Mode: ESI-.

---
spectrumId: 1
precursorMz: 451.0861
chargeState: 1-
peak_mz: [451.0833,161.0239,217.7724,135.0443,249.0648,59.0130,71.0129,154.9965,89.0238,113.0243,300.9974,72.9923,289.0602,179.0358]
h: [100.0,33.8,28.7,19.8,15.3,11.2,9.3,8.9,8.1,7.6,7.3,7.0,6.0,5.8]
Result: C18H20NaO12-; most likely C18H22O12 as [M+Na-2H]-. No structure assigned. Likely class: Organooxygen compounds. Another ion of the same compound would help confirm this. (p = 0.93). RT 5.2 min. CE 40.
Annotated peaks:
- 59.0130 C2H3O2-
- 71.0129 C3H3O2-
- 72.9923 C2HO3-
- 89.0238 C3H5O3-
- 113.0243 C5H5O3-
- 135.0443 C8H7O2-
- 161.0239 C9H5O3-
- 451.0833 precursor

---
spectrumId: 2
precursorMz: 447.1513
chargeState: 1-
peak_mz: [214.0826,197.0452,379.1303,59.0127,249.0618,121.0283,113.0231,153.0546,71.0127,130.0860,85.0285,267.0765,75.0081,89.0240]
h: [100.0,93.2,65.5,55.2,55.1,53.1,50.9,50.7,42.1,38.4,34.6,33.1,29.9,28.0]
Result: Composition C19H27O12-; not identified further. (p = 0.95). RT 5.2 min. CE 40.
Annotated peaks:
- 59.0127 C2H3O2-
- 71.0127 C3H3O2-
- 75.0081 C2H3O3-
- 85.0285 C4H5O2-
- 89.0240 C3H5O3-
- 113.0231 C5H5O3-
- 121.0283 C7H5O2-
- 153.0546 C8H9O3-
- 214.0826 C10H14O5-•

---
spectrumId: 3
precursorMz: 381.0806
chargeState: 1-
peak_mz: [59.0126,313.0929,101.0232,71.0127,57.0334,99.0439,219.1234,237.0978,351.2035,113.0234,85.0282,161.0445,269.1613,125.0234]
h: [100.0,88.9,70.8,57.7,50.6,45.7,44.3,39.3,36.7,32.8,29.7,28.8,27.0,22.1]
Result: Composition C15H18NaO10-; not identified further. Another ion of the same compound would help confirm this. (p = 0.95). RT 5.2 min. CE 40.
Annotated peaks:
- 57.0334 C3H5O-
- 59.0126 C2H3O2-
- 71.0127 C3H3O2-
- 85.0282 C4H5O2-
- 99.0439 C5H7O2-
- 101.0232 C4H5O3-
- 113.0234 C5H5O3-
- 125.0234 C6H5O3-
- 161.0445 C6H9O5-

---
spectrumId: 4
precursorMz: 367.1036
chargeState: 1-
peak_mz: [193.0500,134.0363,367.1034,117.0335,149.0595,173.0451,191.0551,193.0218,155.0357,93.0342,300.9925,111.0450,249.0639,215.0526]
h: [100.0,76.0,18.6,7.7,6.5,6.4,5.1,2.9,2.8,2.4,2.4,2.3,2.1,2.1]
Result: [M-H]-, C17H20O9, COc1cc(C=CC(=O)OC2CC(O)(C(=O)O)CC(O)C2O)ccc1O, 3-O-Feruloylquinic acid [level 2] Stereochemistry is not determined. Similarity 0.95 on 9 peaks. RT 5.2 min. CE 40.
Annotated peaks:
- 93.0342 C6H5O-
- 111.0450 C6H7O2-
- 117.0335 C8H5O-
- 134.0363 C8H6O2-•
- 149.0595 C9H9O2-
- 173.0451 C7H9O5- loss of C10H10O4
- 191.0551 C7H11O6- quinate
- 193.0500 C10H9O4- loss of C7H10O5
- 367.1034 precursor

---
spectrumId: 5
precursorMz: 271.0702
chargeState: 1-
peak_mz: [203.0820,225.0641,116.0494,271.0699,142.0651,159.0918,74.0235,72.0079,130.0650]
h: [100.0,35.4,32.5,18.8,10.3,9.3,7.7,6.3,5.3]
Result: Composition C12H12N2NaO4-; not identified further. Likely class: Indoles and derivatives. Another ion of the same compound would help confirm this. (p = 0.98). RT 5.2 min. CE 40.
Annotated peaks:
- 72.0079 C2H2NO2- loss of C10H10NNaO2
- 74.0235 C2H4NO2- loss of C10H8NNaO2
- 116.0494 C8H6N- loss of C4H6NNaO4
- 130.0650 C9H8N- loss of C3H4NNaO4
- 142.0651 C10H8N- loss of C2H4NNaO4
- 159.0918 C10H11N2- loss of C2HNaO4
- 203.0820 C11H11N2O2- loss of CHNaO2
- 271.0699 precursor

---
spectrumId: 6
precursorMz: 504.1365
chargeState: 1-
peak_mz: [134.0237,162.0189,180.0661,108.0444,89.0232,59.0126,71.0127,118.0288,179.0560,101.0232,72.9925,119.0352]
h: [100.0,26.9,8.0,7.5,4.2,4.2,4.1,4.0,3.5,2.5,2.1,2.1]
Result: [M-H]- of C20H27NO14: DIBOA + O-Hex-Hex, O=C1C(OC2OC(CO)C(OC3OC(CO)C(O)C(O)C3O)C(O)C2O)Oc2ccccc2N1O, or an isomer much like it. Likely class: Benzoxazines. (p = 0.97). RT 5.2 min. CE 40.
Structure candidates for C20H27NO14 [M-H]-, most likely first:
- DIBOA + O-Hex-Hex, O=C1C(OC2OC(CO)C(OC3OC(CO)C(O)C(O)C3O)C(O)C2O)Oc2ccccc2N1O (0.13)
- O=C1C(OC2OC(CO)C(O)C(OC3OC(CO)C(O)C(O)C3O)C2O)Oc2ccccc2N1O (in silico) (0.06)
- not listed (0.81)
Annotated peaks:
- 59.0126 C2H3O2-
- 71.0127 C3H3O2-
- 89.0232 C3H5O3-
- 108.0444 C6H6NO-
- 134.0237 C7H4NO2-
- 180.0661 C9H10NO3-

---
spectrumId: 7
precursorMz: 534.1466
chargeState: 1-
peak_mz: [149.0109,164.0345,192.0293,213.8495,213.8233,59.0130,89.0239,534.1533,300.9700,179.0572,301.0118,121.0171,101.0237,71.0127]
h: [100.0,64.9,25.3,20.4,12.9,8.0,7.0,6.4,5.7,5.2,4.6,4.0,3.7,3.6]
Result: Composition C21H28NO15-; not identified further. Likely class: Benzoxazines. (p = 1.00). RT 5.2 min. CE 40.
Annotated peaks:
- 59.0130 C2H3O2-
- 89.0239 C3H5O3-
- 164.0345 C8H6NO3-
- 192.0293 C9H6NO4-

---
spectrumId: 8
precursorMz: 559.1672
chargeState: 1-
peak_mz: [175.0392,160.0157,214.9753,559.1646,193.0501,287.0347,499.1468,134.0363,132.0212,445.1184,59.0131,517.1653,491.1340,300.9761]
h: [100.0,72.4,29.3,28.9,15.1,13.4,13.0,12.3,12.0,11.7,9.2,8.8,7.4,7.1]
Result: Composition C24H31O15-; not identified further. (p = 1.00). RT 5.2 min. CE 40.
Annotated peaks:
- 59.0131 C2H3O2-
- 134.0363 C8H6O2-•
- 175.0392 C10H7O3-
- 193.0501 C10H9O4-
- 559.1646 precursor

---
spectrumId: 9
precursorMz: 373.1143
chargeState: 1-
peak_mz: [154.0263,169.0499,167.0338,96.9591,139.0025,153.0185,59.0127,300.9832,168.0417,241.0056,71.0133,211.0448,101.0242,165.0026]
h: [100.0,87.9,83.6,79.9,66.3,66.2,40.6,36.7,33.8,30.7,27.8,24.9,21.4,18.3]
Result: Composition C16H21O10-; not identified further. Likely class: Organooxygen compounds. (p = 0.96). RT 5.2 min. CE 40.
Annotated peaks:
- 59.0127 C2H3O2-
- 71.0133 C3H3O2-
- 101.0242 C4H5O3-
- 153.0185 C7H5O4-
- 154.0263 C7H6O4-•
- 165.0026 C4H5O7-
- 167.0338 C8H7O4-
- 168.0417 C8H8O4-•
- 169.0499 C8H9O4-
- 211.0448 C6H11O8- loss of C10H10O2

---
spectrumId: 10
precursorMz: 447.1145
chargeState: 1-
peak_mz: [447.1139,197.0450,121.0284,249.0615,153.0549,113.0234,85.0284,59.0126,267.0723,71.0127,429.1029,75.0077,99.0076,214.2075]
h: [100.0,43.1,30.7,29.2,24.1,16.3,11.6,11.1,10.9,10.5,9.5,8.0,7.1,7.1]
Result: Composition C18H23O13-; not identified further. (p = 1.00). RT 5.2 min. CE 40.
Annotated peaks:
- 59.0126 C2H3O2-
- 71.0127 C3H3O2-
- 75.0077 C2H3O3-
- 85.0284 C4H5O2-
- 99.0076 C4H3O3-
- 113.0234 C5H5O3-
- 121.0284 C7H5O2-
- 153.0549 C8H9O3-
- 197.0450 C9H9O5-
- 447.1139 precursor

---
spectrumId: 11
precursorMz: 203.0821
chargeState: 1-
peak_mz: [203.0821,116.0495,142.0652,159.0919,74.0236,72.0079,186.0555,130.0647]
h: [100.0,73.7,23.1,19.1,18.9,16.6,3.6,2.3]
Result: Tryptophan, C11H12N2O2, [M-H]-, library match (level 2). SMILES NC(Cc1c[nH]c2ccccc12)C(=O)O Stereochemistry is not determined. Belongs to Organoheterocyclic compounds > Indoles and derivatives. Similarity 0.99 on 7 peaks. Possibly an in-source product of scan 5. RT 5.2 min. CE 40.
Annotated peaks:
- 72.0079 C2H2NO2- loss of C9H9N
- 74.0236 C2H4NO2- glycinate
- 116.0495 C8H6N- loss of C3H5NO2
- 130.0647 C9H8N- loss of C2H3NO2
- 142.0652 C10H8N- loss of CH3NO2
- 159.0919 C10H11N2- loss of CO2
- 186.0555 C11H8NO2- loss of NH3
- 203.0821 precursor

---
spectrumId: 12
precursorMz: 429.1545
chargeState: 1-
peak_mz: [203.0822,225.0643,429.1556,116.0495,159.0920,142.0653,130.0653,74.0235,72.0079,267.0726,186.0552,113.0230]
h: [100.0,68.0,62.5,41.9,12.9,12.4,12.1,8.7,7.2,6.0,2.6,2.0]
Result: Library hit: Tryptophan; C11H12N2O2; [2M+Na-2H]-; NC(Cc1c[nH]c2ccccc12)C(=O)O. Stereochemistry is not determined. (Organoheterocyclic compounds / Indoles and derivatives). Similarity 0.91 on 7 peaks. RT 5.2 min. CE 40.
Annotated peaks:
- 72.0079 C2H2NO2-
- 116.0495 C8H6N-
- 130.0653 C9H8N-
- 142.0653 C10H8N-
- 159.0920 C10H11N2-
- 429.1556 precursor

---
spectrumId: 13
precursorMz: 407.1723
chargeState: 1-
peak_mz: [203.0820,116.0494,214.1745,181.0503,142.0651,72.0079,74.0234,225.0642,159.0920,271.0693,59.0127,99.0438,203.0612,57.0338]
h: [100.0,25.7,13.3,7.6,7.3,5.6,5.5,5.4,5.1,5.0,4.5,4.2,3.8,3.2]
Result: Composition C22H23N4O4-; not identified further. (p = 0.99). RT 5.2 min. CE 40.
Annotated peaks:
- 59.0127 C2H3O2-
- 72.0079 C2H2NO2-
- 74.0234 C2H4NO2-
- 99.0438 C5H7O2-
- 116.0494 C8H6N-
- 142.0651 C10H8N-
- 159.0920 C10H11N2-
- 203.0820 C11H11N2O2-

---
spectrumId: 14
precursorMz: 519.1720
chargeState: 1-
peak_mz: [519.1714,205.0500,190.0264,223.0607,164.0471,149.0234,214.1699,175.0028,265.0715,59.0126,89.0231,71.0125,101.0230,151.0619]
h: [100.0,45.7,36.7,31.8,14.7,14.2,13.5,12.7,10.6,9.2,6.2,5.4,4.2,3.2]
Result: Unknown. RT 5.3 min. CE 40.

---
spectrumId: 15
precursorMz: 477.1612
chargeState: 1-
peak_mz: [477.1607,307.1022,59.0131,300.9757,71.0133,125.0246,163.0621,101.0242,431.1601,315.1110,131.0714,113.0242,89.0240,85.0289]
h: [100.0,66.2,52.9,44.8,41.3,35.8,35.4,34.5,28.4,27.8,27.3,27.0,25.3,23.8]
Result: Composition C20H29O13-; not identified further. (p = 0.99). RT 5.3 min. CE 40.
Annotated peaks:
- 59.0131 C2H3O2-
- 71.0133 C3H3O2-
- 85.0289 C4H5O2-
- 89.0240 C3H5O3-
- 101.0242 C4H5O3-
- 113.0242 C5H5O3-
- 131.0714 C6H11O3-
- 307.1022 C12H19O9- loss of C8H10O4
- 477.1607 precursor

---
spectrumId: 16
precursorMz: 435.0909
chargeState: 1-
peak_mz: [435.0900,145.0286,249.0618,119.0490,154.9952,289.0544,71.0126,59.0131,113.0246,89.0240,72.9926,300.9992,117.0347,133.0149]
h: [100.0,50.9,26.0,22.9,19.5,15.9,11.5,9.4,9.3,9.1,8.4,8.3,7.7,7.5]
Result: Composition C18H20NaO11-; not identified further. Another ion of the same compound would help confirm this. (p = 0.97). RT 5.3 min. CE 40.
Annotated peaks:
- 59.0131 C2H3O2-
- 71.0126 C3H3O2-
- 72.9926 C2HO3-
- 89.0240 C3H5O3-
- 117.0347 C8H5O-
- 119.0490 C8H7O-
- 145.0286 C9H5O2-
- 154.9952 C4H4NaO5-
- 289.0544 C11H13O9- loss of C7H7NaO2
- 435.0900 precursor

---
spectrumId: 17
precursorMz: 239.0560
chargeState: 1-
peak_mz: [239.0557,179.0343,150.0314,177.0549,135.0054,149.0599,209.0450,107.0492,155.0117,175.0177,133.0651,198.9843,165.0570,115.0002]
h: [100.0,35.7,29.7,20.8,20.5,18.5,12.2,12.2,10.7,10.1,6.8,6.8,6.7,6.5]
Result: Composition C11H11O6-; not identified further. (p = 1.00). RT 5.3 min. CE 40.
Annotated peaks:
- 107.0492 C7H7O- loss of C4H4O5
- 133.0651 C9H9O- loss of C2H2O5
- 149.0599 C9H9O2- loss of C2H2O4
- 150.0314 C8H6O3-•
- 177.0549 C10H9O3- loss of CH2O3
- 179.0343 C9H7O4- loss of C2H4O2
- 209.0450 C10H9O5- loss of CH2O
- 239.0557 precursor

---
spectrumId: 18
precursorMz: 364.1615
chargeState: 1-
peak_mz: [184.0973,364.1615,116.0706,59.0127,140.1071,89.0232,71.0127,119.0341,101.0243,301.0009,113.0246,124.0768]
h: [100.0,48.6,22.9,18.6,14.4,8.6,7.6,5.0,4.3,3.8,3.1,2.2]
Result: C15H26NO9-; most likely C15H27NO9 as [M-H]-. No structure assigned. (p = 0.99). RT 5.3 min. CE 40.
Annotated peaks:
- 59.0127 C2H3O2-
- 71.0127 C3H3O2-
- 89.0232 C3H5O3-
- 101.0243 C4H5O3-
- 116.0706 C5H10NO2-
- 119.0341 C4H7O4-
- 140.1071 C8H14NO-
- 184.0973 C9H14NO3- loss of C6H12O6
- 364.1615 precursor

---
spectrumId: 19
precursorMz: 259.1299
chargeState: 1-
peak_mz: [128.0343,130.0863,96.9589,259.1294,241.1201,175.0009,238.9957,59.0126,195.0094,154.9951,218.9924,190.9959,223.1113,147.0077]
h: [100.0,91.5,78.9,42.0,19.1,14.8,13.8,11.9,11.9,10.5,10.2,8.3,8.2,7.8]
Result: Composition C11H19N2O5-; not identified further. Likely class: Carboxylic acids and derivatives. (p = 1.00). RT 5.3 min. CE 40.
Annotated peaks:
- 59.0126 C2H3O2-
- 128.0343 C5H6NO3- loss of C6H13NO2
- 130.0863 C6H12NO2- loss of C5H7NO3
- 259.1294 precursor

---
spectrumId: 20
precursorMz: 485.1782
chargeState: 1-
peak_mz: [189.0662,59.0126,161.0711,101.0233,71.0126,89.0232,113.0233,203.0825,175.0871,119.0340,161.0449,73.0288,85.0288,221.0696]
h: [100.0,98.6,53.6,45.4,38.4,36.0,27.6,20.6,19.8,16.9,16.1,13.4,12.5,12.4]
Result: C21H29N2O11-; most likely C21H30N2O11 as [M-H]-. No structure assigned. (p = 0.93). RT 5.4 min. CE 40.
Annotated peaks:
- 59.0126 C2H3O2-
- 71.0126 C3H3O2-
- 73.0288 C3H5O2-
- 85.0288 C4H5O2-
- 89.0232 C3H5O3-
- 101.0233 C4H5O3-
- 113.0233 C5H5O3-
- 119.0340 C4H7O4-
- 161.0449 C6H9O5-
- 161.0711 C9H9N2O-
- 175.0871 C10H11N2O-
- 189.0662 C10H9N2O2-
- 221.0696 C14H9N2O-

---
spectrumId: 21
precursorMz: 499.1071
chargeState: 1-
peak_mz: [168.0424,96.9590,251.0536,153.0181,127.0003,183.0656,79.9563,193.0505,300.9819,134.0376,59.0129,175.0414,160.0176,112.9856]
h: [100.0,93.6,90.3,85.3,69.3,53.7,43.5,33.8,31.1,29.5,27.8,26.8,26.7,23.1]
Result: Composition C19H22F3O12-; not identified further. Another ion of the same compound would help confirm this. (p = 0.93). RT 5.4 min. CE 40.
Annotated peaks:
- 59.0129 C2H3O2-
- 112.9856 C2F3O2-
- 127.0003 C3H2F3O2-
- 153.0181 C7H5O4-
- 175.0414 C4H9F2O5-
- 193.0505 C7H10FO5-
- 251.0536 C12H11O6-

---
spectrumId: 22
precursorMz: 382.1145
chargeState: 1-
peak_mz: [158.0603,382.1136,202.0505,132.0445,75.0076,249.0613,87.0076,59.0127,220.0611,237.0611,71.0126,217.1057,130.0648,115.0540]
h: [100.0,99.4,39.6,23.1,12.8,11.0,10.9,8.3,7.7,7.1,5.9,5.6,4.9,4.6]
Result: C17H20NO9-; most likely C17H21NO9 as [M-H]-. No structure assigned. (p = 1.00). RT 5.4 min. CE 40.
Structure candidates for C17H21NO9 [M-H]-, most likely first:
- O=C(O)C(Cc1c[nH]c2ccc(O)cc12)OC1OC(CO)C(O)C(O)C1O (in silico) (0.09)
- O=C(O)C(CC1C(=O)Nc2ccccc21)OC1OC(CO)C(O)C(O)C1O (in silico) (0.03)
- not listed (0.88)
Annotated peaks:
- 59.0127 C2H3O2-
- 71.0126 C3H3O2-
- 75.0076 C2H3O3-
- 87.0076 C3H3O3-
- 115.0540 C9H7-
- 130.0648 C9H8N-
- 132.0445 C8H6NO-
- 158.0603 C10H8NO-
- 202.0505 C11H8NO3- loss of C6H12O6
- 382.1136 precursor

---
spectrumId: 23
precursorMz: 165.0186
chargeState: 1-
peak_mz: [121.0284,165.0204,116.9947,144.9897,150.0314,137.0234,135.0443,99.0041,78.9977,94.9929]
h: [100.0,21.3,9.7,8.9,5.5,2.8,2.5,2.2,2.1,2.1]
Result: C8H5O4-; most likely C8H6O4 as [M-H]-. No structure assigned. (p = 0.91). RT 5.4 min. CE 40.
Structure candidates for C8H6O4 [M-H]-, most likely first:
- Terephthalic acid, O=C(O)c1ccc(C(=O)O)cc1 (0.28)
- not listed (0.72)
Annotated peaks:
- 121.0284 C7H5O2- loss of CO2

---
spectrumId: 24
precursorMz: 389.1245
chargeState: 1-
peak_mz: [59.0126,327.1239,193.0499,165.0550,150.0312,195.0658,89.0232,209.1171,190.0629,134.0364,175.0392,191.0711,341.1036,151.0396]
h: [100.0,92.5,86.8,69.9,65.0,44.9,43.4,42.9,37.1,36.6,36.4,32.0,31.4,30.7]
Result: Composition C20H21O8-; not identified further. (p = 0.97). RT 5.4 min. CE 40.
Annotated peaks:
- 59.0126 C2H3O2-
- 89.0232 C3H5O3-
- 134.0364 C8H6O2-•
- 150.0312 C8H6O3-•
- 151.0396 C8H7O3-
- 165.0550 C9H9O3-
- 175.0392 C10H7O3-
- 190.0629 C11H10O3-•
- 193.0499 C10H9O4- loss of C10H12O4
- 195.0658 C10H11O4- loss of C10H10O4
- 209.1171 C12H17O3- loss of C8H4O5

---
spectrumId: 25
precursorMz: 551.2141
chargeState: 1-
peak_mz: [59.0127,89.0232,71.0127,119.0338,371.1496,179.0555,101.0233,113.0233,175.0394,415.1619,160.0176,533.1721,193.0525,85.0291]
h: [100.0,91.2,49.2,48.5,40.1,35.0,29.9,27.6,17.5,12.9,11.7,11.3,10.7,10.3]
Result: Composition C27H35O12-; not identified further. (p = 0.99). RT 5.4 min. CE 40.
Annotated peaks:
- 59.0127 C2H3O2-
- 71.0127 C3H3O2-
- 85.0291 C4H5O2-
- 89.0232 C3H5O3-
- 101.0233 C4H5O3-
- 113.0233 C5H5O3-
- 119.0338 C4H7O4-
- 175.0394 C10H7O3-
- 179.0555 C6H11O6-

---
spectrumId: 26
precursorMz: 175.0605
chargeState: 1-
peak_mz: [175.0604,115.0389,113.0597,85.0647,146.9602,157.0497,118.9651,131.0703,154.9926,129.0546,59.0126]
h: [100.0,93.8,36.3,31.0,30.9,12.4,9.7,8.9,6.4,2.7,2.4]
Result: [M-H]- of 2-Isopropylmalic acid (C7H12O5); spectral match. CC(C)C(O)(CC(=O)O)C(=O)O. Compound class: Lipids and lipid-like molecules / Fatty Acyls. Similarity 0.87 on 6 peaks. RT 5.4 min. CE 40.
Annotated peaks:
- 59.0126 C2H3O2- acetate or sugar cross-ring ion
- 85.0647 C5H9O- loss of C2H2O4
- 113.0597 C6H9O2- loss of CH2O3
- 115.0389 C5H7O3- loss of C2H4O2
- 129.0546 C6H9O3- loss of CH2O2
- 131.0703 C6H11O3- loss of CO2
- 157.0497 C7H9O4- loss of H2O
- 175.0604 precursor

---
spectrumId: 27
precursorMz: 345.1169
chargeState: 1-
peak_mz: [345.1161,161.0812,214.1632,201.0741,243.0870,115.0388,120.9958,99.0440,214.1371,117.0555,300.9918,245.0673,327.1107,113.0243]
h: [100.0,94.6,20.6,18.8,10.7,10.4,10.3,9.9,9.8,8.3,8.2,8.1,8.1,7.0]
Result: Composition C13H22NaO9-; not identified further. Another ion of the same compound would help confirm this. (p = 0.98). RT 5.4 min. CE 40.
Annotated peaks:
- 99.0440 C5H7O2-
- 113.0243 C5H5O3-
- 115.0388 C5H7O3-
- 117.0555 C5H9O3-
- 161.0812 C7H13O4- loss of C6H9NaO5
- 345.1161 precursor

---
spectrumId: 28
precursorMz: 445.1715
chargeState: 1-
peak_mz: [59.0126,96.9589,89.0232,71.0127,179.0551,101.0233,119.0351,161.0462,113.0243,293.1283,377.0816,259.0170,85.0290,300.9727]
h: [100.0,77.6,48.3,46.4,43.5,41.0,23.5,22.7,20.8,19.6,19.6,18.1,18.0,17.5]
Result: Composition C20H29O11-; not identified further. (p = 1.00). RT 5.5 min. CE 40.
Annotated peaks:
- 59.0126 C2H3O2-
- 71.0127 C3H3O2-
- 85.0290 C4H5O2-
- 89.0232 C3H5O3-
- 101.0233 C4H5O3-
- 113.0243 C5H5O3-
- 119.0351 C4H7O4-
- 179.0551 C6H11O6-

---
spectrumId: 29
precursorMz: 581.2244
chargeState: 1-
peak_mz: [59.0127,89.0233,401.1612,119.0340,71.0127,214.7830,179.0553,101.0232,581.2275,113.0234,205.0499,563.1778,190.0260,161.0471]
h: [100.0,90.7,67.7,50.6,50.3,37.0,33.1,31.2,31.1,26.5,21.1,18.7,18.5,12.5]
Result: Composition C28H37O13-; not identified further. (p = 1.00). RT 5.5 min. CE 40.
Annotated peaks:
- 59.0127 C2H3O2-
- 71.0127 C3H3O2-
- 89.0233 C3H5O3-
- 101.0232 C4H5O3-
- 113.0234 C5H5O3-
- 119.0340 C4H7O4-
- 179.0553 C6H11O6-
- 190.0260 C10H6O4-•
- 205.0499 C11H9O4-

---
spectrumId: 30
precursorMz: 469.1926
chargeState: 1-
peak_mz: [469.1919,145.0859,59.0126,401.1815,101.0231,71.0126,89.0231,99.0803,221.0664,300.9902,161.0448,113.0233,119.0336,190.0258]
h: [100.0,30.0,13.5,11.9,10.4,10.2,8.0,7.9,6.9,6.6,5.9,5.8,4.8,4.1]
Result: Composition C19H33O13-; not identified further. (p = 1.00). RT 5.5 min. CE 40.
Annotated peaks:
- 59.0126 C2H3O2-
- 71.0126 C3H3O2-
- 89.0231 C3H5O3-
- 99.0803 C6H11O-
- 101.0231 C4H5O3-
- 113.0233 C5H5O3-
- 119.0336 C4H7O4-
- 145.0859 C7H13O3-
- 161.0448 C6H9O5-
- 190.0258 C10H6O4-•
- 469.1919 precursor

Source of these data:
Source: Triticum aestivum
Instrument: Thermo Q Exactive HF-X Orbitrap
Preparation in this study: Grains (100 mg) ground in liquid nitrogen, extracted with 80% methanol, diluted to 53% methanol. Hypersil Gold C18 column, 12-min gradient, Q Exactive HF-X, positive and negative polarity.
Sample: method: negative polarity, C18; strain: Zhoumai 22; material: grain; extract: 80% methanol; cultivar: ZM22
Study: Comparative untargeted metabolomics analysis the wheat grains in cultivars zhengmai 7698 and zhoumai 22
